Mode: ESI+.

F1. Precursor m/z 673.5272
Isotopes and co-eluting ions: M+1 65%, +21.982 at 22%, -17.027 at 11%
    86.0961 <7> C5H12N+
    89.0595 <11>
    112.0028 <3>
    124.9995 <8> C2H6O4P+
    133.0856 <8>
    184.0729 <100> C5H15NO4P+
    185.0762 <18>
    254.7395 <4>
    425.2831 <4>
    441.0825 <3>
Annotation: [M+H]+ of SM 32:2;O2, C37H73N2O6P (rule-based lipid annotation). It comes off at 256 s. CE 35.

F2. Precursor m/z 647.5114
    89.0594 <15>
    120.1369 <7>
    120.1418 <7>
    142.9648 <5>
    184.0728 <100> C5H15NO4P+
    249.9153 <6>
    279.7245 <6>
    406.7801 <6>
    412.0114 <6>
    440.8587 <6>
    445.5227 <6>
    578.6912 <6>
Annotation: Lipid SM 30:1;O2 (C35H71N2O6P, [M+H]+); chains and positions are not fixed. It comes off at 256 s. CE 35.

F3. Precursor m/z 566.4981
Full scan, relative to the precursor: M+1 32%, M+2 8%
    85.1009 <100> C6H13+
    85.9585 <14>
    89.0596 <23>
    99.1165 <21> C7H15+
    107.0332 <18> C3H7O4+
    117.0905 <60> C6H13O2+
    152.9940 <14>
    165.0906 <39> C10H13O2+
    174.8871 <15>
    183.2106 <35> C13H27+
    226.0026 <14>
    241.2516 <38> C16H33O+
    299.2936 <60> C19H39O2+
    316.8929 <14>
    452.7853 <28>
    549.4684 <35>
Annotation: Likely formula C31H64O7 ([M+NH4]+, ion C31H68NO7+). It comes off at 256 s. CE 35.
Ranked candidates for C31H64O7 [M+NH4]+: 0.18 CCCCCCCCCCCCCOCC(C)OCC(C)OCC(C)OCC(C)OCC(C)OCC(C)O (in silico); 0.82 none of these

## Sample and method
Sample origin: Homo sapiens
Acquired on: Obitrap ID-X Tribrid
Study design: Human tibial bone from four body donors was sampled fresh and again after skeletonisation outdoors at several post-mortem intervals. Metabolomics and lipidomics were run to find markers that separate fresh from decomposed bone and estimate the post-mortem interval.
Clinical group: deceased body donor
Time: 2-10 days (fresh, pre-placement)
Material: tibial bone
Decomposition stage: Fresh
Method: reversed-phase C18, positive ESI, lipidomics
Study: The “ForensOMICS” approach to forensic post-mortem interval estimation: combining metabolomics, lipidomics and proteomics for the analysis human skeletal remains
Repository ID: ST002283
